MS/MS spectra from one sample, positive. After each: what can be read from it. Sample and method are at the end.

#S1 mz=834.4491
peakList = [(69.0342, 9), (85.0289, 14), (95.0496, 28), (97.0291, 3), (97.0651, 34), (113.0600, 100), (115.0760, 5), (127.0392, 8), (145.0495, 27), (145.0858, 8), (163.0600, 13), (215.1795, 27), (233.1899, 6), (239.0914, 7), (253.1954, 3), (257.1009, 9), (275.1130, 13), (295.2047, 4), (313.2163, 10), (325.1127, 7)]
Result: Likely formula C40H64O17 ([M+NH4]+, ion C40H68NO17+). Likely class: Steroids and steroid derivatives. (p = 0.99). RT = 312 s.
Candidates for C40H64O17 [M+NH4]+, with the chance of each: 0.09 COC1CC(OC2CCC3(C)C(=CCC4C3CCC3(C)C(C(=O)CO)CCC43O)C2)OC(C)C1OC1OC(COC2OC(CO)C(O)C(O)C2O)C(O)C(O)C1O (in silico) | 0.03 COC1CC(OC2CCC3(C)C(=CCC4C3CCC3(C)C(O)(C(C)=O)CCC43O)C2)OC(C)C1OC1OC(COC2OC(CO)C(O)C(O)C2O)C(O)C(O)C1O (in silico) | 0.88 not listed
Fragment ions: 69.0342 C4H5O+ | 85.0289 C4H5O2+ | 95.0496 C6H7O+ | 97.0651 C6H9O+ | 113.0600 C6H9O2+ | 115.0760 C6H11O2+ | 127.0392 C6H7O3+ | 145.0495 C6H9O4+ | 145.0858 C7H13O3+ | 163.0600 C6H11O5+ | 215.1795 C16H23+ | 233.1899 C16H25O+ | 239.0914 C12H15O5+ | 257.1009 C12H17O6+ | 275.1130 C12H19O7+ | 313.2163 C21H29O2+ | 325.1127 C12H21O10+

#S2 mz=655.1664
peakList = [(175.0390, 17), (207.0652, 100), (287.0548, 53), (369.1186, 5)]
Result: Likely formula C32H30O15 ([M+H]+, ion C32H31O15+). Likely class: Flavonoids. (p = 0.99). RT = 312 s.
Candidates for C32H30O15 [M+H]+, with the chance of each: 0.14 COc1cc(C=CC(=O)OCC2OC(Oc3cc(O)c4c(=O)cc(-c5ccc(O)c(O)c5)oc4c3)C(O)C(O)C2O)cc(OC)c1O (in silico) | 0.05 COc1cc(C=CC(=O)OC2C(CO)OC(Oc3cc4c(O)cc(=O)cc-4oc3-c3ccc(O)c(O)c3)C(O)C2O)cc(OC)c1O | 0.05 COc1cc(C=CC(=O)OCC2OC(Oc3cc4c(=O)cc(O)cc-4oc3-c3ccc(O)c(O)c3)C(O)C(O)C2O)cc(OC)c1O (in silico) | 0.03 COc1cc(C=CC(=O)OCC2OC(Oc3cc4oc(-c5ccc(O)cc5)cc(=O)c4c(O)c3O)C(O)C(O)C2O)cc(OC)c1O (in silico) | 0.73 not listed
Fragment ions: 175.0390 C10H7O3+ | 207.0652 C11H11O4+ | 287.0548 C15H11O6+ | 369.1186 C17H21O9+

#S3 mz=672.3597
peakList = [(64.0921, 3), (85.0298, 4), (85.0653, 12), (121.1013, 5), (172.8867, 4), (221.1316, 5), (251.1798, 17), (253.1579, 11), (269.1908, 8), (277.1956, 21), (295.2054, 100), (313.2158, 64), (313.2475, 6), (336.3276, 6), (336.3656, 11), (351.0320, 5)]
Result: Likely formula C33H50O13 ([M+NH4]+, ion C33H54NO13+). (p = 0.97). RT = 313 s.
Fragment ions: 85.0653 C5H9O+ | 121.1013 C9H13+ | 221.1316 C17H17+ | 251.1798 C19H23+ | 253.1579 C18H21O+ | 269.1908 C19H25O+ | 277.1956 C21H25+ | 295.2054 C21H27O+ | 313.2158 C21H29O2+ | 336.3276 C22H42NO+

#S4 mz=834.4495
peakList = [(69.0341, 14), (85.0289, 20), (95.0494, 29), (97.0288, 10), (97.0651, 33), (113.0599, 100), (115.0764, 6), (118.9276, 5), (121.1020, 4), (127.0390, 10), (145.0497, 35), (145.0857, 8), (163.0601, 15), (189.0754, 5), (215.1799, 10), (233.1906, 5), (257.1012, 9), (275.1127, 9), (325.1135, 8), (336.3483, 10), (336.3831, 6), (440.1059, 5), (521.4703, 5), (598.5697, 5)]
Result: Likely formula C40H64O17 ([M+NH4]+, ion C40H68NO17+). (p = 0.97). RT = 313 s.
Candidates for C40H64O17 [M+NH4]+, with the chance of each: 0.09 COC1CC(OC2CCC3(C)C(=CCC4C3CCC3(C)C(C(=O)CO)CCC43O)C2)OC(C)C1OC1OC(COC2OC(CO)C(O)C(O)C2O)C(O)C(O)C1O (in silico) | 0.03 COC1CC(OC2CCC3(C)C(=CCC4C3CCC3(C)C(O)(C(C)=O)CCC43O)C2)OC(C)C1OC1OC(COC2OC(CO)C(O)C(O)C2O)C(O)C(O)C1O (in silico) | 0.88 not listed
Fragment ions: 69.0341 C4H5O+ | 85.0289 C4H5O2+ | 95.0494 C6H7O+ | 97.0288 C5H5O2+ | 97.0651 C6H9O+ | 113.0599 C6H9O2+ | 115.0764 C6H11O2+ | 121.1020 C9H13+ | 127.0390 C6H7O3+ | 145.0497 C6H9O4+ | 145.0857 C7H13O3+ | 163.0601 C6H11O5+ | 189.0754 C8H13O5+ | 215.1799 C16H23+ | 233.1906 C16H25O+ | 257.1012 C12H17O6+ | 275.1127 C12H19O7+ | 325.1135 C12H21O10+

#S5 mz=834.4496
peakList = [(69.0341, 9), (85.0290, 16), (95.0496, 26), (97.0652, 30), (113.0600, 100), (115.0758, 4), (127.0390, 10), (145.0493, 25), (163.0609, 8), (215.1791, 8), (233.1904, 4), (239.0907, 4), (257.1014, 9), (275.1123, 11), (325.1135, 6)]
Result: Likely formula C40H64O17 ([M+NH4]+, ion C40H68NO17+). Likely class: Steroids and steroid derivatives. (p = 0.98). RT = 314 s.
Candidates for C40H64O17 [M+NH4]+, with the chance of each: 0.09 COC1CC(OC2CCC3(C)C(=CCC4C3CCC3(C)C(C(=O)CO)CCC43O)C2)OC(C)C1OC1OC(COC2OC(CO)C(O)C(O)C2O)C(O)C(O)C1O (in silico) | 0.03 COC1CC(OC2CCC3(C)C(=CCC4C3CCC3(C)C(O)(C(C)=O)CCC43O)C2)OC(C)C1OC1OC(COC2OC(CO)C(O)C(O)C2O)C(O)C(O)C1O (in silico) | 0.88 not listed
Fragment ions: 69.0341 C4H5O+ | 85.0290 C4H5O2+ | 95.0496 C6H7O+ | 97.0652 C6H9O+ | 113.0600 C6H9O2+ | 127.0390 C6H7O3+ | 145.0493 C6H9O4+ | 163.0609 C6H11O5+ | 215.1791 C16H23+ | 233.1904 C16H25O+ | 239.0907 C12H15O5+ | 257.1014 C12H17O6+ | 275.1123 C12H19O7+ | 325.1135 C12H21O10+

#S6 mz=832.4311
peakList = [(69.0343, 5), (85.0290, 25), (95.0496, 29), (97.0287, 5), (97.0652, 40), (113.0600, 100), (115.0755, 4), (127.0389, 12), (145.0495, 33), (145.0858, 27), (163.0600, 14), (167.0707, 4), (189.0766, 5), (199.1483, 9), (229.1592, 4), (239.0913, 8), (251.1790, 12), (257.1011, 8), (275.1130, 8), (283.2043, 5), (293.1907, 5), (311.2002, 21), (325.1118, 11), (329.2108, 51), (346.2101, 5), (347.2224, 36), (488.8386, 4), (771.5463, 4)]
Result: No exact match. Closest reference: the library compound, COC1CC(OC2CCC3(C)C(=CCC4C3CCC3(C)C(C5=CC(=O)OC5)CCC43O)C2)OC(C)C1OC1OC(COC2OC(CO)C(O)C(O)C2O)C(O)C(O)C1O ([M+NH4]+ 858.4482), shifted by -26.0157 (-C2H2). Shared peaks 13, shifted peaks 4. Ion C40H66NO17+, neutral C40H62O17. The scaffold is a hypothesis. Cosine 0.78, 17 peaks. RT = 315 s.
Fragment ions: 69.0343 C4H5O+ | 85.0290 C4H5O2+ | 95.0496 C6H7O+ | 97.0287 C5H5O2+ | 97.0652 C6H9O+ | 113.0600 C6H9O2+ | 127.0389 C6H7O3+ | 145.0495 C6H9O4+ | 145.0858 C7H13O3+ | 163.0600 C6H11O5+ | 189.0766 C8H13O5+ | 239.0913 C12H15O5+ | 257.1011 C12H17O6+ | 275.1130 C12H19O7+ | 311.2002 C21H27O2+ | 325.1118 C12H21O10+ | 329.2108 C21H29O3+ | 347.2224 C21H31O4+

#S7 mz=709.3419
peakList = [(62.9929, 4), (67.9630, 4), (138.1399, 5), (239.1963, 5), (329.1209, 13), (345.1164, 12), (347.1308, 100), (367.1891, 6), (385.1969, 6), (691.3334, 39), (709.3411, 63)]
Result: Likely formula C34H54O14 ([M+Na]+, ion C34H54NaO14+). (p = 0.91). RT = 315 s.
Fragment ions: 329.1209 C13H22NaO8+ | 345.1164 C13H22NaO9+ | 347.1308 C13H24NaO9+ | 691.3334 C34H52NaO13+ loss of H2O | 709.3411 C34H54NaO14+ (precursor)

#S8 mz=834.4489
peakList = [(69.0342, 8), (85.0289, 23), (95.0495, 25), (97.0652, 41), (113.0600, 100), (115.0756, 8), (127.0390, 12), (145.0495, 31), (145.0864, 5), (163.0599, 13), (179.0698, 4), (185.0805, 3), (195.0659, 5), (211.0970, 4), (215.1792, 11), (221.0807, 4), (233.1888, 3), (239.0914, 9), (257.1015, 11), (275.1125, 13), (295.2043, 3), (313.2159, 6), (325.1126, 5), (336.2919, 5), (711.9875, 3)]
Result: Likely formula C40H64O17 ([M+NH4]+, ion C40H68NO17+). Likely class: Steroids and steroid derivatives. (p = 0.98). RT = 316 s.
Candidates for C40H64O17 [M+NH4]+, with the chance of each: 0.09 COC1CC(OC2CCC3(C)C(=CCC4C3CCC3(C)C(C(=O)CO)CCC43O)C2)OC(C)C1OC1OC(COC2OC(CO)C(O)C(O)C2O)C(O)C(O)C1O (in silico) | 0.03 COC1CC(OC2CCC3(C)C(=CCC4C3CCC3(C)C(O)(C(C)=O)CCC43O)C2)OC(C)C1OC1OC(COC2OC(CO)C(O)C(O)C2O)C(O)C(O)C1O (in silico) | 0.88 not listed
Fragment ions: 69.0342 C4H5O+ | 85.0289 C4H5O2+ | 95.0495 C6H7O+ | 97.0652 C6H9O+ | 113.0600 C6H9O2+ | 115.0756 C6H11O2+ | 127.0390 C6H7O3+ | 145.0495 C6H9O4+ | 145.0864 C7H13O3+ | 163.0599 C6H11O5+ | 195.0659 C10H11O4+ | 215.1792 C16H23+ | 239.0914 C12H15O5+ | 257.1015 C12H17O6+ | 275.1125 C12H19O7+ | 313.2159 C21H29O2+ | 325.1126 C12H21O10+

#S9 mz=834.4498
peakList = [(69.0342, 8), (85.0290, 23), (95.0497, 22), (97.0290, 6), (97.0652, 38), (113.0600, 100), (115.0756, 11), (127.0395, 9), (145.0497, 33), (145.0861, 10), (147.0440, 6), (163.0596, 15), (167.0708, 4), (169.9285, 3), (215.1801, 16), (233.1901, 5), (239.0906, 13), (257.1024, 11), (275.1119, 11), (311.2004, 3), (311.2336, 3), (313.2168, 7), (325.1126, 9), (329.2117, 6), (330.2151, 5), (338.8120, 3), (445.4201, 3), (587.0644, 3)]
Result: Likely formula C40H64O17 ([M+NH4]+, ion C40H68NO17+). Likely class: Steroids and steroid derivatives. (p = 0.98). RT = 317 s.
Candidates for C40H64O17 [M+NH4]+, with the chance of each: 0.09 COC1CC(OC2CCC3(C)C(=CCC4C3CCC3(C)C(C(=O)CO)CCC43O)C2)OC(C)C1OC1OC(COC2OC(CO)C(O)C(O)C2O)C(O)C(O)C1O (in silico) | 0.03 COC1CC(OC2CCC3(C)C(=CCC4C3CCC3(C)C(O)(C(C)=O)CCC43O)C2)OC(C)C1OC1OC(COC2OC(CO)C(O)C(O)C2O)C(O)C(O)C1O (in silico) | 0.88 not listed
Fragment ions: 69.0342 C4H5O+ | 85.0290 C4H5O2+ | 95.0497 C6H7O+ | 97.0290 C5H5O2+ | 97.0652 C6H9O+ | 113.0600 C6H9O2+ | 115.0756 C6H11O2+ | 127.0395 C6H7O3+ | 145.0497 C6H9O4+ | 145.0861 C7H13O3+ | 147.0440 C9H7O2+ | 163.0596 C6H11O5+ | 215.1801 C16H23+ | 233.1901 C16H25O+ | 239.0906 C12H15O5+ | 257.1024 C12H17O6+ | 275.1119 C12H19O7+ | 313.2168 C21H29O2+ | 325.1126 C12H21O10+ | 329.2117 C21H29O3+

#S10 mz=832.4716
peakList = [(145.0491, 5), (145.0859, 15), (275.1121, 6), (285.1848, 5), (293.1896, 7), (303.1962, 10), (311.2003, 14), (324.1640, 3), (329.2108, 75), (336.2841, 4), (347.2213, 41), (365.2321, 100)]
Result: Likely formula C41H66O16 ([M+NH4]+, ion C41H70NO16+). (p = 0.99). RT = 317 s.
Fragment ions: 145.0491 C6H9O4+ | 145.0859 C7H13O3+ | 275.1121 C12H19O7+ | 285.1848 C19H25O2+ | 293.1896 C21H25O+ | 303.1962 C19H27O3+ | 311.2003 C21H27O2+ | 329.2108 C21H29O3+ | 347.2213 C21H31O4+ | 365.2321 C21H33O5+

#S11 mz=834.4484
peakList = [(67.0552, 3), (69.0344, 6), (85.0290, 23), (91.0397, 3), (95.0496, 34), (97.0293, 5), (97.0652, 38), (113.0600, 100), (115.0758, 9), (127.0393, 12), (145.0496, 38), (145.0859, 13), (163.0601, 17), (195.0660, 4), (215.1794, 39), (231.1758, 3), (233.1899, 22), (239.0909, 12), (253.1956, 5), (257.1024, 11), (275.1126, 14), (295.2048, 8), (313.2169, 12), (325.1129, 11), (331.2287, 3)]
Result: Likely formula C40H64O17 ([M+NH4]+, ion C40H68NO17+). Likely class: Steroids and steroid derivatives. (p = 0.99). RT = 323 s.
Candidates for C40H64O17 [M+NH4]+, with the chance of each: 0.09 COC1CC(OC2CCC3(C)C(=CCC4C3CCC3(C)C(C(=O)CO)CCC43O)C2)OC(C)C1OC1OC(COC2OC(CO)C(O)C(O)C2O)C(O)C(O)C1O (in silico) | 0.03 COC1CC(OC2CCC3(C)C(=CCC4C3CCC3(C)C(O)(C(C)=O)CCC43O)C2)OC(C)C1OC1OC(COC2OC(CO)C(O)C(O)C2O)C(O)C(O)C1O (in silico) | 0.88 not listed
Fragment ions: 69.0344 C4H5O+ | 85.0290 C4H5O2+ | 95.0496 C6H7O+ | 97.0293 C5H5O2+ | 97.0652 C6H9O+ | 113.0600 C6H9O2+ | 115.0758 C6H11O2+ | 127.0393 C6H7O3+ | 145.0496 C6H9O4+ | 145.0859 C7H13O3+ | 163.0601 C6H11O5+ | 195.0660 C10H11O4+ | 215.1794 C16H23+ | 233.1899 C16H25O+ | 239.0909 C12H15O5+ | 253.1956 C19H25+ | 257.1024 C12H17O6+ | 275.1126 C12H19O7+ | 295.2048 C21H27O+ | 313.2169 C21H29O2+ | 325.1129 C12H21O10+

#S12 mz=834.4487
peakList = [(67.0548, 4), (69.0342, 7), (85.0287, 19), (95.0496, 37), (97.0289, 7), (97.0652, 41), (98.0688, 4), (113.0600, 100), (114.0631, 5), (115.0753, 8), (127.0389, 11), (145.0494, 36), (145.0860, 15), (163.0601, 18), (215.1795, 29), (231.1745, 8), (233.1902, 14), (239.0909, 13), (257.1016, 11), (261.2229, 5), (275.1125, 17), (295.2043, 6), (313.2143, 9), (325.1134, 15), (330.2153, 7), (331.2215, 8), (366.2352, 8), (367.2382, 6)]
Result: Likely formula C40H64O17 ([M+NH4]+, ion C40H68NO17+). (p = 0.99). RT = 324 s.
Candidates for C40H64O17 [M+NH4]+, with the chance of each: 0.09 COC1CC(OC2CCC3(C)C(=CCC4C3CCC3(C)C(C(=O)CO)CCC43O)C2)OC(C)C1OC1OC(COC2OC(CO)C(O)C(O)C2O)C(O)C(O)C1O (in silico) | 0.03 COC1CC(OC2CCC3(C)C(=CCC4C3CCC3(C)C(O)(C(C)=O)CCC43O)C2)OC(C)C1OC1OC(COC2OC(CO)C(O)C(O)C2O)C(O)C(O)C1O (in silico) | 0.88 not listed
Fragment ions: 67.0548 C5H7+ | 69.0342 C4H5O+ | 85.0287 C4H5O2+ | 95.0496 C6H7O+ | 97.0289 C5H5O2+ | 97.0652 C6H9O+ | 113.0600 C6H9O2+ | 115.0753 C6H11O2+ | 127.0389 C6H7O3+ | 145.0494 C6H9O4+ | 145.0860 C7H13O3+ | 163.0601 C6H11O5+ | 215.1795 C16H23+ | 231.1745 C16H23O+ | 233.1902 C16H25O+ | 239.0909 C12H15O5+ | 257.1016 C12H17O6+ | 261.2229 C18H29O+ | 275.1125 C12H19O7+ | 325.1134 C12H21O10+

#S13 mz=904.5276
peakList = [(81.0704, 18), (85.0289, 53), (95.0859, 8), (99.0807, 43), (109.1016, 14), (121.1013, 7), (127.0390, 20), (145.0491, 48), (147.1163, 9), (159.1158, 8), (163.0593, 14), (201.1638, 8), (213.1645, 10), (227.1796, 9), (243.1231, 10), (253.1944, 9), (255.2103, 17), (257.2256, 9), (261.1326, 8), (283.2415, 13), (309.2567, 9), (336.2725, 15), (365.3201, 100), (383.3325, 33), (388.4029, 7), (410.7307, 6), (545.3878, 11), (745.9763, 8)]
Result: Likely formula C45H74O17 ([M+NH4]+, ion C45H78NO17+). Likely class: Steroids and steroid derivatives. (p = 0.92). RT = 326 s.
Fragment ions: 81.0704 C6H9+ | 85.0289 C4H5O2+ | 95.0859 C7H11+ | 99.0807 C6H11O+ | 109.1016 C8H13+ | 121.1013 C9H13+ | 127.0390 C6H7O3+ | 145.0491 C6H9O4+ | 147.1163 C11H15+ | 163.0593 C6H11O5+ | 201.1638 C15H21+ | 213.1645 C16H21+ | 227.1796 C17H23+ | 243.1231 C12H19O5+ | 253.1944 C19H25+ | 255.2103 C19H27+ | 257.2256 C19H29+ | 261.1326 C12H21O6+ | 283.2415 C21H31+ | 309.2567 C23H33+ | 365.3201 C27H41+ | 383.3325 C27H43O+

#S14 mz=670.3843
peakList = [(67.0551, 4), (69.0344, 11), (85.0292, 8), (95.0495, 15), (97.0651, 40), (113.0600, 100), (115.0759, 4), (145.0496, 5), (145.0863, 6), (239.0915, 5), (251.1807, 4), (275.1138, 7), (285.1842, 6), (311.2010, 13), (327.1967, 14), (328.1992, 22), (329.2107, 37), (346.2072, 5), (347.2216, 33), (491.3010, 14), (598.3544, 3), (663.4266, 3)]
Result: Likely formula C34H52O12 ([M+NH4]+, ion C34H56NO12+). (p = 0.97). RT = 327 s.
Fragment ions: 69.0344 C4H5O+ | 85.0292 C4H5O2+ | 95.0495 C6H7O+ | 97.0651 C6H9O+ | 113.0600 C6H9O2+ | 145.0496 C6H9O4+ | 145.0863 C7H13O3+ | 239.0915 C12H15O5+ | 275.1138 C12H19O7+ | 285.1842 C19H25O2+ | 311.2010 C21H27O2+ | 327.1967 C21H27O3+ | 329.2107 C21H29O3+ | 347.2216 C21H31O4+ | 491.3010 C28H43O7+

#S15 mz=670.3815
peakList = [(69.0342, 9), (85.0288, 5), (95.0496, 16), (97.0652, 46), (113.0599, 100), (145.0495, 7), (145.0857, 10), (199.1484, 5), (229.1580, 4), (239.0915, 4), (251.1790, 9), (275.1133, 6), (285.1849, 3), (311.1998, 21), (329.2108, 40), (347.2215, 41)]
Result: Level 3: related to the [M+NH4]+ ion of Boivinide c, COC1CC(OC2CCC3(C=O)C(CCC4C3CCC3(C)C(C5=CC(=O)OC5)CCC43O)C2)OC(C)C1OC1OC(CO)C(O)C(O)C1O, with -C2H2O (-42.0106 Da). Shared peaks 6, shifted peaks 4. That gives C34H52O12 ([M+NH4]+). Treat the relationship as a lead only. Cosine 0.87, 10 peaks. RT = 328 s.
Fragment ions: 69.0342 C4H5O+ | 95.0496 C6H7O+ | 97.0652 C6H9O+ | 113.0599 C6H9O2+ | 145.0857 C7H13O3+ | 275.1133 C12H19O7+ | 311.1998 C21H27O2+ | 329.2108 C21H29O3+ | 347.2215 C21H31O4+

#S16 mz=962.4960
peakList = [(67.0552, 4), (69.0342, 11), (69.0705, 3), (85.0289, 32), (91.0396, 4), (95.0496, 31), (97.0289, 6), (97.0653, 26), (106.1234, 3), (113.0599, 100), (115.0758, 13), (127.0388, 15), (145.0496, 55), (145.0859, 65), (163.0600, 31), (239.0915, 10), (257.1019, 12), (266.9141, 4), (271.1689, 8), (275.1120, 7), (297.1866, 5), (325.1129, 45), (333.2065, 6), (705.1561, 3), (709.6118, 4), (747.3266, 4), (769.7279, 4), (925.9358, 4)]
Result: Likely formula C46H72O20 ([M+NH4]+, ion C46H76NO20+). Likely class: Organooxygen compounds. (p = 0.97). RT = 329 s.
Fragment ions: 69.0342 C4H5O+ | 85.0289 C4H5O2+ | 91.0396 C3H7O3+ | 95.0496 C6H7O+ | 97.0289 C5H5O2+ | 97.0653 C6H9O+ | 113.0599 C6H9O2+ | 115.0758 C6H11O2+ | 127.0388 C6H7O3+ | 145.0496 C6H9O4+ | 145.0859 C7H13O3+ | 163.0600 C6H11O5+ | 239.0915 C12H15O5+ | 257.1019 C12H17O6+ | 271.1689 C18H23O2+ | 275.1120 C12H19O7+ | 297.1866 C20H25O2+ | 325.1129 C12H21O10+ | 333.2065 C20H29O4+ | 747.3266 C31H55O20+

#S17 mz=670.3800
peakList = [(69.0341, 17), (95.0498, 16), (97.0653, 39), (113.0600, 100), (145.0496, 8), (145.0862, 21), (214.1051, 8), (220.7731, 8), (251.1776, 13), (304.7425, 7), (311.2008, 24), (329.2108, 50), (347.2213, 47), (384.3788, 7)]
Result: Level 3: related to the [M+NH4]+ ion of Boivinide c, COC1CC(OC2CCC3(C=O)C(CCC4C3CCC3(C)C(C5=CC(=O)OC5)CCC43O)C2)OC(C)C1OC1OC(CO)C(O)C(O)C1O, with -C2H2O (-42.0106 Da). 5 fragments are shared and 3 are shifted. Likely C34H52O12, observed as [M+NH4]+. The scaffold is a hypothesis. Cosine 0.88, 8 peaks. RT = 330 s.
Fragment ions: 69.0341 C4H5O+ | 95.0498 C6H7O+ | 97.0653 C6H9O+ | 113.0600 C6H9O2+ | 145.0862 C7H13O3+ | 311.2008 C21H27O2+ | 329.2108 C21H29O3+ | 347.2213 C21H31O4+

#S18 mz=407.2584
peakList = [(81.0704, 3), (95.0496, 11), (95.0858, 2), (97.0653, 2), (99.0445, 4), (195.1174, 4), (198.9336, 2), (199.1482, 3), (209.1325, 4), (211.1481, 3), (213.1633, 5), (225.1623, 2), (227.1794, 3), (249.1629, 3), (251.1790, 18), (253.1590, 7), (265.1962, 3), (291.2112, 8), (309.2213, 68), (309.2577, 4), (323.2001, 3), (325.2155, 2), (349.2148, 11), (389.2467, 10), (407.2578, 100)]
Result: The ion is C27H35O3+. (p = 0.90). RT = 330 s.
Fragment ions: 81.0704 C6H9+ | 95.0496 C6H7O+ | 99.0445 C5H7O2+ | 195.1174 C15H15+ | 209.1325 C16H17+ | 211.1481 C16H19+ | 213.1633 C16H21+ | 227.1794 C17H23+ | 251.1790 C19H23+ | 253.1590 C18H21O+ | 291.2112 C22H27+ | 309.2213 C22H29O+ loss of C5H6O2 | 309.2577 C23H33+ loss of C4H2O3 | 349.2148 C24H29O2+ loss of C3H6O | 389.2467 C27H33O2+ loss of H2O | 407.2578 C27H35O3+ (precursor)

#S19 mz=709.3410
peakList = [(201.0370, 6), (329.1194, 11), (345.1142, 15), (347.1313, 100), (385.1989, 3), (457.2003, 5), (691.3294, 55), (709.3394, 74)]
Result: Likely formula C34H54O14 ([M+Na]+, ion C34H54NaO14+). Likely class: Steroids and steroid derivatives. (p = 0.91). RT = 330 s.
Fragment ions: 201.0370 C6H10NaO6+ | 329.1194 C13H22NaO8+ | 347.1313 C13H24NaO9+ | 691.3294 C34H52NaO13+ loss of H2O | 709.3394 C34H54NaO14+ (precursor)

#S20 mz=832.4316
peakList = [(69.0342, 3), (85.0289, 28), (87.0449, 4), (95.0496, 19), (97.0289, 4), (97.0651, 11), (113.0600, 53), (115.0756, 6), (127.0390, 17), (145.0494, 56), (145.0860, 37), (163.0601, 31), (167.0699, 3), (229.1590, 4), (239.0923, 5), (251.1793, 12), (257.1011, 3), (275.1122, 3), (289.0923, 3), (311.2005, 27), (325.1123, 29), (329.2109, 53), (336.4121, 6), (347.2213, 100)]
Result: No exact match. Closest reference: a known compound, COC1CC(OC2CCC3(C)C(=CCC4C3CCC3(C)C(C5=CC(=O)OC5)CCC43O)C2)OC(C)C1OC1OC(COC2OC(CO)C(O)C(O)C2O)C(O)C(O)C1O ([M+NH4]+ 858.4482), shifted by -26.0157 (-C2H2). (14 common, 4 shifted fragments) Likely C40H62O17, observed as [M+NH4]+. Reads as C2H2 fewer. The scaffold is a hypothesis. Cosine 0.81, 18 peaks. RT = 331 s.
Fragment ions: 69.0342 C4H5O+ | 85.0289 C4H5O2+ | 87.0449 C4H7O2+ | 95.0496 C6H7O+ | 97.0289 C5H5O2+ | 97.0651 C6H9O+ | 113.0600 C6H9O2+ | 127.0390 C6H7O3+ | 145.0494 C6H9O4+ | 145.0860 C7H13O3+ | 163.0601 C6H11O5+ | 239.0923 C12H15O5+ | 257.1011 C12H17O6+ | 275.1122 C12H19O7+ | 289.0923 C12H17O8+ | 311.2005 C21H27O2+ | 325.1123 C12H21O10+ | 329.2109 C21H29O3+ | 347.2213 C21H31O4+

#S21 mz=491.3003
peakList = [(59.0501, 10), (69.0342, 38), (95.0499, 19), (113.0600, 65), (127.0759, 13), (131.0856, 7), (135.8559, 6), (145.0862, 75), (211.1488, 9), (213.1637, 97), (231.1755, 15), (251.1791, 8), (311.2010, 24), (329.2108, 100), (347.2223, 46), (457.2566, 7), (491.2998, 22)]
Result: The ion is C28H43O7+. (p = 1.00). RT = 332 s.
Fragment ions: 59.0501 C3H7O+ | 69.0342 C4H5O+ | 95.0499 C6H7O+ | 113.0600 C6H9O2+ | 127.0759 C7H11O2+ | 131.0856 C10H11+ | 145.0862 C7H13O3+ | 211.1488 C16H19+ | 213.1637 C16H21+ | 231.1755 C16H23O+ | 251.1791 C19H23+ | 311.2010 C21H27O2+ | 329.2108 C21H29O3+ | 347.2223 C21H31O4+ | 457.2566 C27H37O6+ loss of CH6O | 491.2998 C28H43O7+ (precursor)

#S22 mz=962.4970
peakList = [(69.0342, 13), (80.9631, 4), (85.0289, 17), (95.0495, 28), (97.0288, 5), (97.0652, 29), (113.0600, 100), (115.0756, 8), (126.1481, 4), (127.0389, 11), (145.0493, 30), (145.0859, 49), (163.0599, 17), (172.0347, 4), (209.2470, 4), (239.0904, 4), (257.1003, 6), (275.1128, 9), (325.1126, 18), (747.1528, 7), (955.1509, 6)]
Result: Likely formula C46H72O20 ([M+NH4]+, ion C46H76NO20+). Likely class: Organooxygen compounds. (p = 0.97). RT = 333 s.
Fragment ions: 69.0342 C4H5O+ | 85.0289 C4H5O2+ | 95.0495 C6H7O+ | 97.0288 C5H5O2+ | 97.0652 C6H9O+ | 113.0600 C6H9O2+ | 115.0756 C6H11O2+ | 127.0389 C6H7O3+ | 145.0493 C6H9O4+ | 145.0859 C7H13O3+ | 163.0599 C6H11O5+ | 239.0904 C12H15O5+ | 275.1128 C12H19O7+ | 325.1126 C12H21O10+

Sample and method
Organism: Pachypodium horombense
Mass spectrometer: Orbitrap Fusion
Study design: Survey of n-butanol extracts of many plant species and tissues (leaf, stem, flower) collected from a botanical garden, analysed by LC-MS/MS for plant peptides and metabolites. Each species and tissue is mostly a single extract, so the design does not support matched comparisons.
Material: leaf
Setting: botanical garden, adult live plants
Study: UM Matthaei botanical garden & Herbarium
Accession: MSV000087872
